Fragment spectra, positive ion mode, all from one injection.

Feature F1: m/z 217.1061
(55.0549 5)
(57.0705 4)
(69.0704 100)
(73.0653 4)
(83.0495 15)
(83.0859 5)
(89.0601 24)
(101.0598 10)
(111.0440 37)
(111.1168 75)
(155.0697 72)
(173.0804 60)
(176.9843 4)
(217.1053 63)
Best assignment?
Unknown. Retention time: 322 s.

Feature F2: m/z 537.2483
(149.0445 6)
(196.1000 3)
(223.1226 4) [C15H15N2+]
(251.1172 37) [C16H15N2O+]
(252.1211 4)
(258.9483 3)
(269.1277 100) [C16H17N2O2+]
(270.1323 12)
(281.0502 5)
(282.0535 3)
(285.0545 3)
(299.0611 13)
(344.9757 4)
(476.7577 3)
Identity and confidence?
Composition C32H33N4O4+; not identified further. Estimated probability 0.96. Retention time: 340 s.

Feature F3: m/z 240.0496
(59.0498 8)
(89.0600 3)
(95.0494 4)
(103.0755 7)
(105.0336 17) [C7H5O+]
(123.0440 3)
(163.0749 15)
(179.0335 20) [C9H7O4+ (loss of CH3NO2)]
(194.0959 3)
(197.0440 20) [C9H9O5+ (loss of HNCO)]
(222.0404 3)
(222.0912 4)
(223.0231 100) [C10H7O6+ (loss of NH3)]
(224.0265 6)
Which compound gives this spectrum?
Composition C10H10NO6+; not identified further. Estimated probability 0.99. Retention time: 388 s.

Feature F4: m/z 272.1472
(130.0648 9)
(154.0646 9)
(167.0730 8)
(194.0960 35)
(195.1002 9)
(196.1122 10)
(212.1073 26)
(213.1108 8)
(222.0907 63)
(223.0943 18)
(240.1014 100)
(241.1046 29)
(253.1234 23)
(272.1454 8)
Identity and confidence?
Unknown. Retention time: 393 s.

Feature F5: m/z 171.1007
(69.0704 55) [C5H9+]
(81.0702 20) [C6H9+ (loss of C3H6O3)]
(83.0860 25) [C6H11+ (loss of C3H4O3)]
(93.0702 33) [C7H9+ (loss of C2H6O3)]
(95.0861 27) [C7H11+ (loss of C2H4O3)]
(99.0442 19) [C5H7O2+ (loss of C4H8O)]
(107.0858 55) [C8H11+ (loss of CH2O2 + H2O)]
(109.1012 22) [C8H13+ (loss of CH2O3)]
(111.0805 100) [C7H11O+ (loss of C2H4O2)]
(125.0959 37) [C8H13O+ (loss of CH2O2)]
(135.1163 25)
(153.0905 47) [C9H13O2+ (loss of H2O)]
(153.1270 22)
(171.1003 48) [precursor]
Identity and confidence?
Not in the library, but it fragments like 6-[(2Z)-pent-2-en-1-yl]oxan-2-one (CCC=CCC1CCCC(=O)O1) offset by +1.9793 = +O -CH2. Likely C9H14O3, observed as [M+H]+. Treat the relationship as a lead only. Retention time: 409 s.

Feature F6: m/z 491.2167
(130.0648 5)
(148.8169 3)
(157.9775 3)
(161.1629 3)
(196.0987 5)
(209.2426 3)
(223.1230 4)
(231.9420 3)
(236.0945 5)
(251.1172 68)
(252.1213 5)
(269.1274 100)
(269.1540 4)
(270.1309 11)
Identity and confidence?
Not annotated. Retention time: 411 s.

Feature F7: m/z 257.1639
(104.1070 5) [C5H14NO+]
(154.0647 4)
(156.0804 17) [C11H10N+]
(168.0802 5) [C12H10N+ (loss of C4H11NO)]
(183.0903 4)
(194.0960 9) [C14H12N+ (loss of C2H9NO)]
(198.1272 4) [C14H16N+ (loss of C2H5NO)]
(208.1115 100) [C15H14N+ (loss of CH7NO)]
(209.1146 9)
(212.1065 8) [C14H14NO+ (loss of C2H7N)]
(222.0907 22)
(239.1535 9) [C16H19N2+ (loss of H2O)]
(240.1012 28)
(257.1638 9) [precursor]
Annotation?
Likely formula C16H20N2O ([M+H]+, ion C16H21N2O+). Class: Ergoline and derivatives. Estimated probability 0.99. Retention time: 421 s.
Possible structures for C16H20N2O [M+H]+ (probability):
  Chanoclavine-I, CNC1Cc2c[nH]c3cccc(c23)C1C=C(C)CO, p=0.45
  Paliclavine, C=C(C)C(O)C1c2cccc3[nH]cc(c23)CC1NC, p=0.13
  Fumigaclavine B, CC1CN(C)C2Cc3c[nH]c4cccc(c34)C2C1O, p=0.08
  not listed, p=0.34

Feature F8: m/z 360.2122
(70.0656 7) [C4H8N+]
(72.0813 100) [C4H10N+]
(85.0288 29) [C4H5O2+]
(86.0969 45) [C5H12N+]
(102.0553 8) [C4H8NO2+]
(127.0391 7) [C6H7O3+]
(129.1024 7) [C6H13N2O+]
(163.0753 17) [C10H11O2+]
(181.0492 7) [C9H9O4+]
(183.1128 22) [C9H15N2O2+]
(197.1290 6) [C10H17N2O2+]
(201.1228 86) [C9H17N2O3+]
(229.1184 20) [C10H17N2O4+]
(243.1334 42) [C11H19N2O4+]
What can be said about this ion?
Likely formula C16H29N3O6 ([M+H]+, ion C16H30N3O6+). Estimated probability 0.96. Retention time: 425 s.

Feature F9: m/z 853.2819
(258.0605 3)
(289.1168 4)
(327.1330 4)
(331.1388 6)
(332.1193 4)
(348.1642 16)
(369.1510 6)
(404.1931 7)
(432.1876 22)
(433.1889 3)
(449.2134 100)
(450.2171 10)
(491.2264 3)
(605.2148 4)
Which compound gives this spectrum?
No confident match or formula. Retention time: 425 s.

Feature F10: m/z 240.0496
(81.0339 6) [C5H5O+]
(105.0336 11) [C7H5O+]
(149.0228 5) [C8H5O3+ (loss of C2H5NO3)]
(163.0746 8)
(177.0177 30) [C9H5O4+ (loss of CH5NO2)]
(179.0334 11) [C9H7O4+ (loss of CH3NO2)]
(195.0282 8) [C9H7O5+ (loss of CH3NO)]
(196.0599 100) [C9H10NO4+ (loss of CO2)]
(197.0437 8) [C9H9O5+ (loss of HNCO)]
(197.0632 7)
(222.0390 81) [C10H8NO5+ (loss of H2O)]
(223.0230 37) [C10H7O6+ (loss of NH3)]
(223.0424 5)
(224.0546 7)
Annotation?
Composition C10H10NO6+; not identified further. Estimated probability 0.95. Retention time: 430 s.

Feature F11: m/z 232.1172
(72.0811 5)
(95.0857 6) [C7H11+]
(101.0601 6) [C5H9O2+]
(109.0284 16) [C6H5O2+]
(123.0803 31) [C8H11O+]
(125.0231 7) [C6H5O3+]
(127.1117 8) [C8H15O+]
(133.0643 24) [C9H9O+ (loss of CH9NO4)]
(135.0441 5) [C8H7O2+ (loss of C2H11NO3)]
(151.0748 8) [C9H11O2+ (loss of CH7NO3)]
(153.0910 7) [C9H13O2+ (loss of CH5NO3)]
(179.0696 100) [C10H11O3+ (loss of 2 H2O + NH3)]
(197.0801 90) [C10H13O4+ (loss of H2O + NH3)]
(198.0842 6)
Identity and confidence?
Likely formula C10H14O5 ([M+NH4]+, ion C10H18NO5+). Estimated probability 0.99. Retention time: 432 s.

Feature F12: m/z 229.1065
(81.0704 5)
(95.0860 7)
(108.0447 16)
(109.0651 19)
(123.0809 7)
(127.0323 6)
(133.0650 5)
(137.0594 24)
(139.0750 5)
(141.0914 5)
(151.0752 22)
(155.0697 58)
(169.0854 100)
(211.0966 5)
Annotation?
No annotation. Retention time: 435 s.

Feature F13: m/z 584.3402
(84.0447 26) [C4H6NO+]
(86.0968 100) [C5H12N+]
(97.0288 20) [C5H5O2+]
(125.0233 18) [C6H5O3+]
(181.0859 19) [C10H13O3+]
(201.1231 33) [C9H17N2O3+]
(224.0551 29) [C10H10NO5+]
(225.0972 45)
(226.0812 50) [C9H12N3O4+]
(243.1081 93)
(311.1714 18) [C14H23N4O4+]
(338.1799 48) [C14H28NO8+]
(339.1655 18) [C15H23N4O5+]
(356.1909 73) [C15H26N5O5+]
What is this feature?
Likely formula C26H45N7O8 ([M+H]+, ion C26H46N7O8+). Class: Polypeptides. Estimated probability 0.96. Retention time: 438 s.

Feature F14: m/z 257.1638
(130.0647 2)
(168.0802 3)
(182.0959 6) [C13H12N+ (loss of C3H9NO)]
(183.0910 36) [C12H11N2+ (loss of C4H10O)]
(184.0963 3)
(196.1114 3)
(198.1273 18) [C14H16N+ (loss of C2H5NO)]
(208.1115 33) [C15H14N+ (loss of CH7NO)]
(209.1145 2)
(210.1273 13) [C15H16N+ (loss of CH5NO)]
(224.1298 2)
(239.1535 100) [C16H19N2+ (loss of H2O)]
(240.1569 11)
(257.1641 4) [precursor]
Which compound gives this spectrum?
Likely formula C16H20N2O ([M+H]+, ion C16H21N2O+). Estimated probability 0.98. Retention time: 442 s.

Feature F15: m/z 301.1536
(70.0657 46) [C4H8N+]
(72.0813 77) [C4H10N+]
(124.0756 81) [C7H10NO+]
(141.1019 70) [C7H13N2O+]
(196.1115 100) [C14H14N+]
(206.0956 28) [C15H12N+ (loss of C2H9NO3)]
(208.1121 20) [C15H14N+ (loss of C2H7NO3)]
(210.1267 43) [C15H16N+ (loss of C2H5NO3)]
(214.1221 55) [C14H16NO+ (loss of C3H5NO2)]
(228.1377 63) [C15H18NO+ (loss of C2H3NO2)]
(230.0808 48) [C13H12NO3+ (loss of C4H9N)]
(270.1116 44) [C16H16NO3+ (loss of CH5N)]
(284.1263 41)
(301.1539 21) [precursor]
What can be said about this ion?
Composition C17H21N2O3+; not identified further. Estimated probability 0.98. Retention time: 445 s.

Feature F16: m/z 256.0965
(154.0646 100) [C11H8N+]
(155.0717 18)
(163.0751 25) [C10H11O2+ (loss of C5H3NO)]
(167.0723 15) [C12H9N+•]
(168.0802 93) [C12H10N+ (loss of C3H4O3)]
(170.0597 18) [C11H8NO+ (loss of C4H6O2)]
(170.0965 18) [C12H12N+ (loss of C3H2O3)]
(183.0912 22)
(196.0752 78) [C13H10NO+ (loss of C2H4O2)]
(208.1117 23)
(222.1145 31)
(237.0753 19)
(238.0848 26) [C15H12NO2+ (loss of H2O)]
(239.1530 51)
Which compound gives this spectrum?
Composition C15H14NO3+; not identified further. Estimated probability 0.96. Retention time: 448 s.

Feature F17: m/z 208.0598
(59.0496 2)
(69.0341 13) [C4H5O+]
(73.0653 4)
(81.0338 1) [C5H5O+]
(83.0495 1) [C5H7O+]
(84.9603 3)
(100.0397 3) [C4H6NO2+]
(110.0238 11) [C5H4NO2+ (loss of C5H6O2)]
(126.0183 3) [C5H4NO3+ (loss of C5H6O)]
(144.0288 7) [C5H6NO4+ (loss of C5H4)]
(152.0702 2) [C8H10NO2+ (loss of C2O2)]
(161.0596 2)
(162.0543 1) [C9H8NO2+ (loss of CH2O2)]
(208.0599 100) [precursor]
Identity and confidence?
Composition C10H10NO4+; not identified further. Estimated probability 0.94. Retention time: 448 s.

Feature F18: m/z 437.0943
(108.0445 3)
(139.0391 3)
(140.0704 1)
(164.0264 3)
(201.1026 3)
(230.0417 100) [C10H9NNaO4+]
(231.0448 8)
(250.1091 5)
(270.0548 1)
(272.0455 1)
(285.0775 11) [C19H11NO2+•]
(303.0886 27) [C19H13NO3+•]
(304.0921 3)
Annotation?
Composition C20H18N2NaO8+; not identified further. Another ion of the same compound would help confirm this. Estimated probability 0.92. Retention time: 450 s.

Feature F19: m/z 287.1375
(119.0855 13) [C9H11+]
(154.0647 9) [C11H8N+]
(168.0805 16) [C12H10N+]
(182.0960 29) [C13H12N+]
(183.0904 17)
(200.1065 40) [C13H14NO+ (loss of C3H5NO2)]
(214.1218 15) [C14H16NO+ (loss of C2H3NO2)]
(223.1225 17) [C15H15N2+ (loss of CH2O2 + H2O)]
(229.0966 100) [C13H13N2O2+ (loss of C3H6O)]
(230.0999 9)
(249.1009 9)
(250.1092 38) [C16H14N2O+•]
(251.1124 14)
(256.0966 19) [C15H14NO3+ (loss of CH5N)]
Which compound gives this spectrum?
Likely formula C16H18N2O3 ([M+H]+, ion C16H19N2O3+). Estimated probability 0.98. Retention time: 457 s.

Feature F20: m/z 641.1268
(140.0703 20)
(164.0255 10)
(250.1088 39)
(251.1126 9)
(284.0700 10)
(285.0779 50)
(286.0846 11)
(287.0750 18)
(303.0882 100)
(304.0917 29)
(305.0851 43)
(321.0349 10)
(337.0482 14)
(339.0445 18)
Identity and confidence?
No confident match or formula. Retention time: 460 s.

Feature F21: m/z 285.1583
(144.0803 21) [C10H10N+]
(183.0910 34) [C12H11N2+]
(185.1068 38) [C12H13N2+]
(198.1272 93) [C14H16N+ (loss of C3H5NO2)]
(210.1274 13) [C15H16N+ (loss of C2H5NO2)]
(212.1098 16)
(212.1426 100) [C15H18N+ (loss of C2H3NO2)]
(217.0964 19) [C12H13N2O2+ (loss of C5H8)]
(229.0964 50) [C13H13N2O2+ (loss of C4H8)]
(249.1015 26)
(250.1088 96)
(254.1167 97) [C16H16NO2+ (loss of CH5N)]
(270.0542 21)
(285.1574 14) [precursor]
Annotation?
Likely formula C17H20N2O2 ([M+H]+, ion C17H21N2O2+). Estimated probability 0.98. Retention time: 460 s.
Possible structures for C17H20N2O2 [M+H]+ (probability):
  Penipaline A, CC(C)=CCc1cccc2c3c([nH]c12)CNC(C(=O)O)C3, p=0.36
  CC(C)=CC1c2cccc3[nH]cc(c23)CC(C(=O)O)N1C (in silico), p=0.04
  not listed, p=0.60

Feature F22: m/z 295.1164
(115.0389 14)
(129.0180 14)
(157.0491 79)
(177.0539 17) [C10H9O3+]
(191.0335 28) [C10H7O4+]
(203.1062 13) [C13H15O2+ (loss of C2H4O4)]
(207.0650 34) [C11H11O4+ (loss of C4H8O2)]
(209.0441 14)
(231.1007 28) [C14H15O3+ (loss of CH2O2 + H2O)]
(233.0801 32) [C13H13O4+ (loss of C2H6O2)]
(234.0833 44)
(235.0595 49) [C12H11O5+ (loss of C3H8O)]
(259.0956 100) [C15H15O4+ (loss of 2 H2O)]
(277.1056 33) [C15H17O5+ (loss of H2O)]
What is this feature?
C15H18O6, [M+H]+: 3-(2,4-dihydroxypentyl)-8-hydroxy-6-methoxyisochromen-1-one or an isomer (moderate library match). COc1cc(O)c2c(=O)oc(CC(O)CC(C)O)cc2c1. Belongs to Phenylpropanoids and polyketides > Isocoumarins and derivatives. Retention time: 461 s.

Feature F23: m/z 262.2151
(81.0700 1) [C6H9+]
(99.0805 1) [C6H11O+]
(109.1012 14) [C8H13+]
(123.0807 1) [C8H11O+]
(127.0747 2)
(127.1116 6) [C8H15O+]
(133.1006 1) [C10H13+]
(149.1319 2) [C11H17+]
(151.1110 4) [C10H15O+]
(173.1317 1) [C13H17+ (loss of C4H11NO)]
(191.1425 4) [C13H19O+ (loss of C4H9N)]
(209.1529 11)
(227.1631 5)
(262.2156 100) [precursor]
What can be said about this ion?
Composition C17H28NO+; not identified further. Estimated probability 0.94. Retention time: 461 s.

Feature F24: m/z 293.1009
(157.0491 7) [C7H9O4+]
(181.0489 4) [C9H9O4+]
(191.0327 2)
(205.0858 3)
(207.0646 17) [C11H11O4+ (loss of C4H6O2)]
(208.0683 2)
(209.0441 7) [C10H9O5+ (loss of C5H8O)]
(233.0801 100) [C13H13O4+ (loss of C2H4O2)]
(234.0834 10)
(235.0594 13) [C12H11O5+ (loss of C3H6O)]
(244.0687 3)
(257.0802 4) [C15H13O4+ (loss of 2 H2O)]
(275.0894 9)
(293.0993 3) [precursor]
Identity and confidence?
Likely formula C15H16O6 ([M+H]+, ion C15H17O6+). Estimated probability 0.92. Retention time: 462 s.

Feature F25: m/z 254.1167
(167.0716 4)
(168.0802 5) [C12H10N+ (loss of C4H6O2)]
(184.1115 7) [C13H14N+ (loss of C3H2O2)]
(194.0962 3) [C14H12N+ (loss of C2H4O2)]
(195.1033 3)
(208.0598 10)
(208.1118 6) [C15H14N+ (loss of CH2O2)]
(209.1184 5)
(210.1272 10) [C15H16N+ (loss of CO2)]
(212.1063 45) [C14H14NO+ (loss of C2H2O)]
(213.1099 4)
(236.1058 5) [C16H14NO+ (loss of H2O)]
(237.0747 4)
(254.1167 100) [precursor]
Which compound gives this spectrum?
Composition C16H16NO2+; not identified further. Estimated probability 0.99. Retention time: 465 s.

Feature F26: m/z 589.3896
(86.0968 100) [C5H12N+]
(143.0811 7) [C6H11N2O2+]
(156.1744 9) [C10H22N+]
(161.0917 8) [C6H13N2O3+]
(171.0760 11) [C7H11N2O3+]
(174.1848 11) [C10H24NO+]
(184.1691 17) [C11H22NO+]
(189.0863 8) [C7H13N2O4+]
(254.1742 25) [C14H24NO3+]
(270.2168 30) [C14H28N3O2+]
(271.2004 73) [C14H27N2O3+]
(272.2040 8)
(284.1595 17) [C13H22N3O4+]
(288.2273 10) [C14H30N3O3+]
Identity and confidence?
Likely formula C27H52N6O8 ([M+H]+, ion C27H53N6O8+). Estimated probability 0.90. Retention time: 466 s.

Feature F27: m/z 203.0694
(91.0545 2)
(97.0284 3)
(103.0541 3)
(105.0335 10) [C7H5O+ (loss of C5H6O2)]
(105.0700 2)
(129.0695 10) [C10H9+ (loss of C2H2O3)]
(131.0488 16) [C9H7O+ (loss of C3H4O2)]
(133.0643 5) [C9H9O+ (loss of C3H2O2)]
(157.0642 23) [C11H9O+ (loss of CH2O2)]
(159.0435 100) [C10H7O2+ (loss of C2H4O)]
(160.0466 6)
(175.0742 3)
(185.0593 3)
(203.0695 86) [precursor]
Identity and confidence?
Composition C12H11O3+; not identified further. Estimated probability 1.00. Retention time: 466 s.

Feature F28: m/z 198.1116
(69.0340 6) [C4H5O+]
(69.0704 17) [C5H9+]
(85.0289 5) [C4H5O2+]
(107.0857 8) [C8H11+ (loss of C2H5NO3)]
(111.1169 8) [C8H15+ (loss of C2HNO3)]
(125.0231 100) [C6H5O3+ (loss of C4H11N)]
(126.0264 4)
(127.0387 8) [C6H7O3+ (loss of C4H9N)]
(135.0801 13) [C9H11O+ (loss of CH5NO2)]
(137.0957 17) [C9H13O+ (loss of CH3NO2)]
(152.1064 11) [C9H14NO+ (loss of CH2O2)]
(156.0649 9) [C7H10NO3+ (loss of C3H6)]
(181.0853 15) [C10H13O3+ (loss of NH3)]
(198.1111 9) [precursor]
What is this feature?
Composition C10H16NO3+; not identified further. Possibly formed in the source. Estimated probability 1.00. Retention time: 466 s.

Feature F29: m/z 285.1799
(125.0231 20) [C6H5O3+]
(137.0958 5) [C9H13O+]
(156.0656 5) [C7H10NO3+]
(181.0853 27) [C10H13O3+]
(183.0919 4)
(185.1066 5) [C12H13N2+]
(198.0761 8) [C9H12NO4+ (loss of C5H13N)]
(198.1118 100) [C10H16NO3+ (loss of C4H9NO)]
(199.1154 7)
(212.1429 15)
(229.0967 7)
(240.1220 13) [C12H18NO4+ (loss of C2H7N)]
(250.1085 16)
(254.1165 17)
What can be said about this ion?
Likely formula C14H24N2O4 ([M+H]+, ion C14H25N2O4+). Estimated probability 0.90. Retention time: 468 s.

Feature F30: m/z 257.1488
(104.1072 1)
(125.0231 18) [C6H5O3+]
(137.0956 5) [C9H13O+]
(152.1062 1)
(156.0650 5) [C7H10NO3+]
(180.0646 1) [C9H10NO3+ (loss of C3H11NO)]
(180.1012 1) [C10H14NO2+ (loss of C2H7NO2)]
(181.0853 26) [C10H13O3+ (loss of C2H8N2O)]
(182.0890 1)
(196.1113 1)
(198.0756 8) [C9H12NO4+ (loss of C3H9N)]
(198.1118 100) [C10H16NO3+ (loss of C2H5NO)]
(199.1152 6)
(240.1223 8) [C12H18NO4+ (loss of NH3)]
Identity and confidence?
[M+NH4]+ of C12H17NO4. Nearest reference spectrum N-[1-(4-methoxy-6-oxopyran-2-yl)-2-methylpropyl]acetamide, COc1cc(C(NC(C)=O)C(C)C)oc(=O)c1; the fit is partial, so an isomer is as likely. (Organoheterocyclic compounds > Pyrans). Retention time: 468 s.

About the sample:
The study covers: Bacteria, Fungi
MS platform: Q Exactive Plus
Material: building material coupon swab
Setting: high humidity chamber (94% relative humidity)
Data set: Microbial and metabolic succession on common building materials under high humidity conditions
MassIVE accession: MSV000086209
